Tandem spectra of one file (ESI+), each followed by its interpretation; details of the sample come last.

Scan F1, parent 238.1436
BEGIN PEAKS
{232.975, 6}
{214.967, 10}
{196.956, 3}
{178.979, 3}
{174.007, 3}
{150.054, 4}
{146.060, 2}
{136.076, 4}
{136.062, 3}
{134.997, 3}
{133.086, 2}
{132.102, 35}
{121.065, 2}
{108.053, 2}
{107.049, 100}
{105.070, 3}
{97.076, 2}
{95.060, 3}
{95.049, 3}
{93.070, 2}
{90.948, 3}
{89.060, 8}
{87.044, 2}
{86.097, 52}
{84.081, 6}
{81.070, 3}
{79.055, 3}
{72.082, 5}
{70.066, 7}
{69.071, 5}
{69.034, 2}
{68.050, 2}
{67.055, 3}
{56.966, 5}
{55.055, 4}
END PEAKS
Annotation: Ion C13H20NO3+, likely [M+H]+ of C13H19NO3; structure open. CE 27.5.
Peak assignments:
- 132.102 C6H14NO2+
- 107.049 C7H7O+
- 86.097 C5H12N+
- 84.081 C5H10N+
- 72.082 C4H10N+
- 70.066 C4H8N+
- 69.071 C5H9+

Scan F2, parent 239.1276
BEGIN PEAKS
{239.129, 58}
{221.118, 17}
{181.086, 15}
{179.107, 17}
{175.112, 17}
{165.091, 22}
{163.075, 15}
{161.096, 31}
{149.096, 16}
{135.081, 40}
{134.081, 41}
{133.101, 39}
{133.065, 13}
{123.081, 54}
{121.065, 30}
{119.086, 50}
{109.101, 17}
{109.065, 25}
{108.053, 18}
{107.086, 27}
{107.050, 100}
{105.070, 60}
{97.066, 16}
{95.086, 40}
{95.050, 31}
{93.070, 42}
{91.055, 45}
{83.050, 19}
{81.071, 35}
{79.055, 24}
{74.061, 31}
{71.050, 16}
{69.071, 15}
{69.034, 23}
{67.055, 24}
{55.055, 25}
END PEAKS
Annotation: Composition C13H19O4+; not identified further. CE 27.5.
Peak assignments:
- 239.129 precursor
- 221.118 C13H17O3+
- 181.086 C10H13O3+
- 179.107 C11H15O2+
- 175.112 C12H15O+
- 165.091 C10H13O2+
- 163.075 C10H11O2+
- 161.096 C11H13O+
- 149.096 C10H13O+
- 135.081 C9H11O+
- 133.101 C10H13+
- 133.065 C9H9O+
- 123.081 C8H11O+
- 121.065 C8H9O+
- 119.086 C9H11+
- 109.101 C8H13+
- 109.065 C7H9O+
- 107.086 C8H11+
- 107.050 C7H7O+
- 105.070 C8H9+
- 97.066 C6H9O+
- 95.086 C7H11+
- 95.050 C6H7O+
- 93.070 C7H9+
- 91.055 C7H7+
- 83.050 C5H7O+
- 81.071 C6H9+
- 79.055 C6H7+
- 71.050 C4H7O+
- 69.071 C5H9+
- 69.034 C4H5O+
- 67.055 C5H7+
- 55.055 C4H7+

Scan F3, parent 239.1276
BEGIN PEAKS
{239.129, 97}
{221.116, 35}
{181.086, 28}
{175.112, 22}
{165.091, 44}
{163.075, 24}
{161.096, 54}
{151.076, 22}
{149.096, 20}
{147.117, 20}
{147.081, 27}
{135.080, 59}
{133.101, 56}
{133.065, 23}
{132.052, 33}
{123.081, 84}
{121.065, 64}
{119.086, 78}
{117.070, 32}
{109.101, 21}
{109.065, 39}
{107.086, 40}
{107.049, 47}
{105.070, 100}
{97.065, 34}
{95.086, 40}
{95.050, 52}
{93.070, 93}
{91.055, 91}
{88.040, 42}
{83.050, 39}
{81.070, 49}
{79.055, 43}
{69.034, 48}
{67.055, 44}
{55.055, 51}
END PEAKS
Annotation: Composition C13H19O4+; not identified further. CE 27.5.
Peak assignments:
- 239.129 precursor
- 181.086 C10H13O3+
- 175.112 C12H15O+
- 165.091 C10H13O2+
- 163.075 C10H11O2+
- 161.096 C11H13O+
- 151.076 C9H11O2+
- 149.096 C10H13O+
- 147.117 C11H15+
- 147.081 C10H11O+
- 135.080 C9H11O+
- 133.101 C10H13+
- 133.065 C9H9O+
- 123.081 C8H11O+
- 121.065 C8H9O+
- 119.086 C9H11+
- 117.070 C9H9+
- 109.101 C8H13+
- 109.065 C7H9O+
- 107.086 C8H11+
- 107.049 C7H7O+
- 105.070 C8H9+
- 97.065 C6H9O+
- 95.086 C7H11+
- 95.050 C6H7O+
- 93.070 C7H9+
- 91.055 C7H7+
- 83.050 C5H7O+
- 81.070 C6H9+
- 79.055 C6H7+
- 69.034 C4H5O+
- 67.055 C5H7+
- 55.055 C4H7+

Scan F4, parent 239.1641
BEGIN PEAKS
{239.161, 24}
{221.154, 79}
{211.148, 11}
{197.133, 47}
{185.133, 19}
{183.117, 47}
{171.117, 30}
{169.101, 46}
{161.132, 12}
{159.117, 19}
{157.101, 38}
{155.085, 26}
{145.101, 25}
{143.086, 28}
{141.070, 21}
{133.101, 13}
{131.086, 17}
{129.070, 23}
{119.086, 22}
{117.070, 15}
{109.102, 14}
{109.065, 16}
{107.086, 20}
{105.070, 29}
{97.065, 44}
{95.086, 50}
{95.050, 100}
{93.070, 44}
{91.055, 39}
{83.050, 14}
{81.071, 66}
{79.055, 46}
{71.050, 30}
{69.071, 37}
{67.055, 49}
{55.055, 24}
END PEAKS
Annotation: Composition C14H23O3+; not identified further. CE 27.5.
Peak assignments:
- 221.154 C14H21O2+
- 185.133 C14H17+
- 171.117 C13H15+
- 169.101 C13H13+
- 161.132 C12H17+
- 159.117 C12H15+
- 157.101 C12H13+
- 155.085 C12H11+
- 145.101 C11H13+
- 143.086 C11H11+
- 141.070 C11H9+
- 133.101 C10H13+
- 131.086 C10H11+
- 129.070 C10H9+
- 119.086 C9H11+
- 117.070 C9H9+
- 109.102 C8H13+
- 109.065 C7H9O+
- 107.086 C8H11+
- 105.070 C8H9+
- 97.065 C6H9O+
- 95.086 C7H11+
- 95.050 C6H7O+
- 93.070 C7H9+
- 91.055 C7H7+
- 83.050 C5H7O+
- 81.071 C6H9+
- 79.055 C6H7+
- 71.050 C4H7O+
- 69.071 C5H9+
- 67.055 C5H7+
- 55.055 C4H7+

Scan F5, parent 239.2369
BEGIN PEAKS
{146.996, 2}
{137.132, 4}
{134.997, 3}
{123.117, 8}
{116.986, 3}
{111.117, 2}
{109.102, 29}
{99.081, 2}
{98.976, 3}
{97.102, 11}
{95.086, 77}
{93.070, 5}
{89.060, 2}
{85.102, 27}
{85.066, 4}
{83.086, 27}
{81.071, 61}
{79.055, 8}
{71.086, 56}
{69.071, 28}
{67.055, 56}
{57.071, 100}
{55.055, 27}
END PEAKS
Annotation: Composition C16H31O+; not identified further. CE 27.5.
Peak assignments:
- 123.117 C9H15+
- 109.102 C8H13+
- 97.102 C7H13+
- 95.086 C7H11+
- 93.070 C7H9+
- 85.102 C6H13+
- 85.066 C5H9O+
- 83.086 C6H11+
- 81.071 C6H9+
- 79.055 C6H7+
- 71.086 C5H11+
- 69.071 C5H9+
- 67.055 C5H7+
- 57.071 C4H9+
- 55.055 C4H7+

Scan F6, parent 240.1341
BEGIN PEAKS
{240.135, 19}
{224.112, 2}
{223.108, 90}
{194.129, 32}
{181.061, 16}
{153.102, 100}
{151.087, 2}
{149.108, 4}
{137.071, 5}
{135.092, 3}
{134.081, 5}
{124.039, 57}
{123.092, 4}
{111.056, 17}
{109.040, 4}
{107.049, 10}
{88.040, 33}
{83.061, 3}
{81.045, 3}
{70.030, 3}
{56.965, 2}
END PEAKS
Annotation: Ion formula probably C11H18N3O3+. CE 27.5.
Peak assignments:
- 240.135 precursor
- 223.108 C11H15N2O3+
- 194.129 C10H16N3O+
- 181.061 C8H9N2O3+
- 153.102 C8H13N2O+
- 149.108 C9H13N2+
- 137.071 C7H9N2O+
- 134.081 C5H12NO3+
- 124.039 C6H6NO2+
- 123.092 C7H11N2+
- 111.056 C5H7N2O+
- 109.040 C5H5N2O+
- 107.049 C7H7O+
- 88.040 C3H6NO2+

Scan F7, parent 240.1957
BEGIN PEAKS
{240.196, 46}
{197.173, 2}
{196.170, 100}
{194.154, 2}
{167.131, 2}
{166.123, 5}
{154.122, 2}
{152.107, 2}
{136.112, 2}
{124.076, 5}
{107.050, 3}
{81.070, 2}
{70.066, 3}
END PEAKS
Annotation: Composition C14H26NO2+; not identified further. CE 27.5.
Peak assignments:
- 240.196 precursor
- 196.170 C12H22NO+
- 166.123 C10H16NO+
- 124.076 C7H10NO+

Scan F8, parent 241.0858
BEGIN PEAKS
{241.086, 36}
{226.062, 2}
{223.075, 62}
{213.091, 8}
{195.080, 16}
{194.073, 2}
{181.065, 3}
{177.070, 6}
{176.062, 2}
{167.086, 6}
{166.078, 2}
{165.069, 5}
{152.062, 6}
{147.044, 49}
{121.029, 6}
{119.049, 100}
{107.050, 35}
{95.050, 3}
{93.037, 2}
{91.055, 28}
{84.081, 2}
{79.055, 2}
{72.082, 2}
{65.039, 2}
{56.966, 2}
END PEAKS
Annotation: Composition C15H13O3+; not identified further. CE 27.5.
Candidates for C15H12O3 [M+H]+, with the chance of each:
- 3-(4-hydroxyphenyl)-2,3-dihydrochromen-4-one, O=C1c2ccccc2OCC1c1ccc(O)cc1 0.16
- 3-(4-hydroxyphenyl)-3,4-dihydrochromen-2-one, O=C1Oc2ccccc2CC1c1ccc(O)cc1 0.03
- something else 0.81
Peak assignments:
- 241.086 precursor
- 223.075 C15H11O2+
- 213.091 C14H13O2+
- 195.080 C14H11O+
- 177.070 C14H9+
- 167.086 C13H11+
- 165.069 C13H9+
- 147.044 C9H7O2+
- 121.029 C7H5O2+
- 119.049 C8H7O+
- 107.050 C7H7O+
- 91.055 C7H7+

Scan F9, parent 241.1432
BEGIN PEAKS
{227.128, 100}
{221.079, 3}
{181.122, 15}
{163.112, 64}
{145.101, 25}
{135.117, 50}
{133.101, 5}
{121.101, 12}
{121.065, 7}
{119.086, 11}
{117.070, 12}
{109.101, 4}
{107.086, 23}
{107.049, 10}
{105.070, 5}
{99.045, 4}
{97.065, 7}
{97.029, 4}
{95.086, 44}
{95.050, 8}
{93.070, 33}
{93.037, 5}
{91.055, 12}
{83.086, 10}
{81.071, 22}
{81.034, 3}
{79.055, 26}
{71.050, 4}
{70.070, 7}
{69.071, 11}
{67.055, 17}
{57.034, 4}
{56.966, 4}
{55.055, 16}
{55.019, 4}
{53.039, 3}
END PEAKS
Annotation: Ion C13H21O4+, likely [M+H]+ of C13H20O4; structure open. CE 27.5.
Peak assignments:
- 227.128 C12H19O4+
- 181.122 C11H17O2+
- 163.112 C11H15O+
- 145.101 C11H13+
- 135.117 C10H15+
- 133.101 C10H13+
- 121.101 C9H13+
- 121.065 C8H9O+
- 119.086 C9H11+
- 117.070 C9H9+
- 109.101 C8H13+
- 107.086 C8H11+
- 107.049 C7H7O+
- 105.070 C8H9+
- 99.045 C5H7O2+
- 97.065 C6H9O+
- 97.029 C5H5O2+
- 95.086 C7H11+
- 95.050 C6H7O+
- 93.070 C7H9+
- 91.055 C7H7+
- 83.086 C6H11+
- 81.071 C6H9+
- 79.055 C6H7+
- 69.071 C5H9+
- 67.055 C5H7+
- 57.034 C3H5O+
- 55.055 C4H7+
- 55.019 C3H3O+

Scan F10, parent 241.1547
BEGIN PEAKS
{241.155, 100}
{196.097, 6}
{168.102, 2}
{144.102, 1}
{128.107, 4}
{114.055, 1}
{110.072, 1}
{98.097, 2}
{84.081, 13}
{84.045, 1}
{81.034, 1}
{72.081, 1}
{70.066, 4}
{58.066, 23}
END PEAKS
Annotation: Composition C12H21N2O3+; not identified further. Class: Carboxylic acids and derivatives. CE 27.5.
Candidates, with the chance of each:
- N,N-dimethyl-prolyl-proline, C[N+]1(C)CCCC1C(=O)N1CCCC1C(=O)O as [M]+ 0.30
- CN(C)CCC=CC(=O)N1CCCC1C(=O)O as [M+H]+ (in silico) 0.03
- something else 0.67
Peak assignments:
- 241.155 precursor
- 196.097 C10H14NO3+
- 168.102 C9H14NO2+
- 144.102 C7H14NO2+
- 128.107 C7H14NO+
- 98.097 C6H12N+
- 84.081 C5H10N+
- 81.034 C5H5O+
- 70.066 C4H8N+
- 58.066 C3H8N+

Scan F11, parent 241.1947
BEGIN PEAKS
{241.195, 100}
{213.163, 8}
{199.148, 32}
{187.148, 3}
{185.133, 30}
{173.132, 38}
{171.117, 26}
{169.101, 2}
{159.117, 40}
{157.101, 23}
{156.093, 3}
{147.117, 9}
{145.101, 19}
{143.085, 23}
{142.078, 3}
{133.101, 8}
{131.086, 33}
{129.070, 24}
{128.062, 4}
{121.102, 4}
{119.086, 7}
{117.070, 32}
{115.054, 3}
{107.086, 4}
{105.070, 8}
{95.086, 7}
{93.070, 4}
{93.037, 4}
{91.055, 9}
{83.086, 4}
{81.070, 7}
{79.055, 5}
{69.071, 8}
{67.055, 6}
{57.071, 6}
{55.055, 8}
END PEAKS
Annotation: Composition C18H25+; not identified further. CE 27.5.
Peak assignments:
- 241.195 precursor
- 199.148 C15H19+
- 187.148 C14H19+
- 185.133 C14H17+
- 173.132 C13H17+
- 171.117 C13H15+
- 169.101 C13H13+
- 159.117 C12H15+
- 157.101 C12H13+
- 147.117 C11H15+
- 145.101 C11H13+
- 143.085 C11H11+
- 133.101 C10H13+
- 131.086 C10H11+
- 129.070 C10H9+
- 128.062 C10H8+•
- 121.102 C9H13+
- 119.086 C9H11+
- 117.070 C9H9+
- 115.054 C9H7+
- 107.086 C8H11+
- 105.070 C8H9+
- 95.086 C7H11+
- 93.070 C7H9+
- 91.055 C7H7+
- 83.086 C6H11+
- 81.070 C6H9+
- 79.055 C6H7+
- 69.071 C5H9+
- 67.055 C5H7+
- 57.071 C4H9+
- 55.055 C4H7+

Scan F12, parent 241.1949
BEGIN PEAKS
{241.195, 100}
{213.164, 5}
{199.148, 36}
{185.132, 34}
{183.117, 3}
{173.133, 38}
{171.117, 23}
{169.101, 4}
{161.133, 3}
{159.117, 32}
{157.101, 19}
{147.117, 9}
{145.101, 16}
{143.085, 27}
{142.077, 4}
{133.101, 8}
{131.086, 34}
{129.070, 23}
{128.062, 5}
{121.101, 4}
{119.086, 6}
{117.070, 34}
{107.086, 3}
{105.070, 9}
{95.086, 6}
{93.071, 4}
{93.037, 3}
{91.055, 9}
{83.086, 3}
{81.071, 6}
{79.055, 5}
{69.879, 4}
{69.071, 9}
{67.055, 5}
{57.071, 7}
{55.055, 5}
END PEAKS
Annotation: Composition C18H25+; not identified further. CE 27.5.
Peak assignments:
- 241.195 precursor
- 213.164 C16H21+
- 199.148 C15H19+
- 185.132 C14H17+
- 183.117 C14H15+
- 173.133 C13H17+
- 171.117 C13H15+
- 169.101 C13H13+
- 161.133 C12H17+
- 159.117 C12H15+
- 157.101 C12H13+
- 147.117 C11H15+
- 145.101 C11H13+
- 143.085 C11H11+
- 142.077 C11H10+•
- 133.101 C10H13+
- 131.086 C10H11+
- 129.070 C10H9+
- 128.062 C10H8+•
- 121.101 C9H13+
- 119.086 C9H11+
- 117.070 C9H9+
- 107.086 C8H11+
- 105.070 C8H9+
- 95.086 C7H11+
- 93.071 C7H9+
- 91.055 C7H7+
- 83.086 C6H11+
- 81.071 C6H9+
- 79.055 C6H7+
- 69.071 C5H9+
- 67.055 C5H7+
- 57.071 C4H9+
- 55.055 C4H7+

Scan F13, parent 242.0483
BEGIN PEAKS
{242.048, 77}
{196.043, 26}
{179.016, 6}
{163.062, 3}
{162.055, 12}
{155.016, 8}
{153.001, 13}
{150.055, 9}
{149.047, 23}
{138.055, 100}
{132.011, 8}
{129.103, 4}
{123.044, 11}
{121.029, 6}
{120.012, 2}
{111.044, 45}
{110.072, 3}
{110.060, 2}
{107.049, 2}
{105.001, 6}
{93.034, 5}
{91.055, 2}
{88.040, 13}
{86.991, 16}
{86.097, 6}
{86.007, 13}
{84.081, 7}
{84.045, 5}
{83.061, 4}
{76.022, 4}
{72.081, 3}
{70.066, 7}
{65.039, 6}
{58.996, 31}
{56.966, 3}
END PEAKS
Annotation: Ion C10H12NO4S+, likely [M+H]+ of C10H11NO4S; structure open. CE 27.5.
Candidates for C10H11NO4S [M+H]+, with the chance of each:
- 2-(3,4-dihydroxyphenyl)-1,3-thiazolidine-4-carboxylic acid, O=C(O)C1CSC(c2ccc(O)c(O)c2)N1 0.21
- 2-(2,5-dihydroxyphenyl)-1,3-thiazolidine-4-carboxylic acid, O=C(O)C1CSC(c2cc(O)ccc2O)N1 0.12
- 2-(2,3-dihydroxyphenyl)-1,3-thiazolidine-4-carboxylic acid, O=C(O)C1CSC(c2cccc(O)c2O)N1 0.10
- 2-(2,3-dihydroxyphenyl)-1,3-thiazolidine-5-carboxylic acid, O=C(O)C1CNC(c2cccc(O)c2O)S1 0.09
- 2-(2,4-dihydroxyphenyl)-1,3-thiazolidine-4-carboxylic acid, O=C(O)C1CSC(c2ccc(O)cc2O)N1 0.06
- something else 0.42
Peak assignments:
- 242.048 precursor
- 196.043 C9H10NO2S+
- 179.016 C9H7O2S+
- 162.055 C9H8NO2+
- 155.016 C7H7O2S+
- 153.001 C7H5O2S+
- 150.055 C8H8NO2+
- 149.047 C8H7NO2+•
- 138.055 C7H8NO2+
- 132.011 C4H6NO2S+
- 123.044 C7H7O2+
- 121.029 C7H5O2+
- 111.044 C6H7O2+
- 105.001 C3H5O2S+
- 93.034 C6H5O+
- 88.040 C3H6NO2+
- 86.991 C3H3OS+
- 86.007 C3H4NS+
- 84.045 C4H6NO+
- 76.022 C2H6NS+
- 70.066 C4H8N+
- 65.039 C5H5+
- 58.996 C2H3S+

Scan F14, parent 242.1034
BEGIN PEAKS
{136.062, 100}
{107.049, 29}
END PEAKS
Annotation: Ion C12H12N5O+, likely [M+H]+ of C12H11N5O; structure open. CE 27.5.
Peak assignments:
- 136.062 C5H6N5+
- 107.049 C7H7O+

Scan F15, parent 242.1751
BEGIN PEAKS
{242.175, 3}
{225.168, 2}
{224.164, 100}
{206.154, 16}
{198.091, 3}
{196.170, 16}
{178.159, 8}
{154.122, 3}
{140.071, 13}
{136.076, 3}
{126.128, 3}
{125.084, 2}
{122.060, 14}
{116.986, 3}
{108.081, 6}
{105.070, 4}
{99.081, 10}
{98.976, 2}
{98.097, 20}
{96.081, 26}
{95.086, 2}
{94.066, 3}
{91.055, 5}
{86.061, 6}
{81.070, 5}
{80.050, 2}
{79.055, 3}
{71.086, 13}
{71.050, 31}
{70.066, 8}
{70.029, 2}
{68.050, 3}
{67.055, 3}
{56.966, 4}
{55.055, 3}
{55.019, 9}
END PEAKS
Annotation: Ion C13H24NO3+, likely [M+H]+ of C13H23NO3; structure open. CE 27.5.
Peak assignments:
- 242.175 precursor
- 224.164 C13H22NO2+
- 206.154 C13H20NO+
- 196.170 C12H22NO+
- 178.159 C12H20N+
- 140.071 C7H10NO2+
- 122.060 C7H8NO+
- 108.081 C7H10N+
- 105.070 C8H9+
- 99.081 C6H11O+
- 98.097 C6H12N+
- 96.081 C6H10N+
- 91.055 C7H7+
- 86.061 C4H8NO+
- 81.070 C6H9+
- 71.086 C5H11+
- 71.050 C4H7O+
- 70.066 C4H8N+
- 55.019 C3H3O+

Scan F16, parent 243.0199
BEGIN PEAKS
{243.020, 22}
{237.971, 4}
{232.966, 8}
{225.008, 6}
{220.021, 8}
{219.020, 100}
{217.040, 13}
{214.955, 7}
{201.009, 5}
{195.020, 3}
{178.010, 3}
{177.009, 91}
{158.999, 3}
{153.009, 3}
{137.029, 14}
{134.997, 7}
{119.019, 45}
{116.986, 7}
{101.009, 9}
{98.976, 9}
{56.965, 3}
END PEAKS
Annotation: Unknown. CE 27.5.

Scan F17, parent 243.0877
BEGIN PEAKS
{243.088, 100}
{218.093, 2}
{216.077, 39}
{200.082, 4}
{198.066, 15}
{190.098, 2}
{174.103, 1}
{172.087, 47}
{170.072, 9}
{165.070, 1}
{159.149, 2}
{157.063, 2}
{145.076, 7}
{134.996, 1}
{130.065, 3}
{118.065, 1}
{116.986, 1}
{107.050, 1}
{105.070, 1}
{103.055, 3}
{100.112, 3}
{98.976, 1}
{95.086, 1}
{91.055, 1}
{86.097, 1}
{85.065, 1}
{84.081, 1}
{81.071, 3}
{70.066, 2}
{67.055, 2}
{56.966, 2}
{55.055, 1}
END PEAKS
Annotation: [M+H]+ of lumichrome (C12H10N4O2); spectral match. Cc1cc2nc3[nH]c(=O)[nH]c(=O)c3nc2cc1C. CE 27.5.
Peak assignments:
- 243.088 precursor
- 216.077 C11H10N3O2+
- 200.082 C11H10N3O+
- 198.066 C11H8N3O+
- 172.087 C10H10N3+
- 170.072 C10H8N3+
- 145.076 C9H9N2+
- 130.065 C9H8N+
- 118.065 C8H8N+
- 103.055 C8H7+

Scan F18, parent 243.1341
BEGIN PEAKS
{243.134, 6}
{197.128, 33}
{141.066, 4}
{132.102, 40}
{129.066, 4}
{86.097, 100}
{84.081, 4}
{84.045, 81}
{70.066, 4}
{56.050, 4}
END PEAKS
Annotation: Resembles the [M+H]+ spectrum of Pyroglutamylvaline (CC(C)C(NC(=O)C1CCC(=O)N1)C(=O)O, m/z 229.1183); the precursor differs by +CH2. That gives C11H18N2O4 ([M+H]+). Suggests one more CH2 (methylated form or homolog). The scaffold is a hypothesis. CE 27.5.
Peak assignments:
- 243.134 precursor
- 197.128 C10H17N2O2+
- 132.102 C6H14NO2+
- 129.066 C5H9N2O2+
- 86.097 C5H12N+
- 84.081 C5H10N+
- 84.045 C4H6NO+
- 70.066 C4H8N+
- 56.050 C3H6N+

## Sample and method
Species named by the depositors: Cucurbita moschata
Acquired on: Q Exactive
Study: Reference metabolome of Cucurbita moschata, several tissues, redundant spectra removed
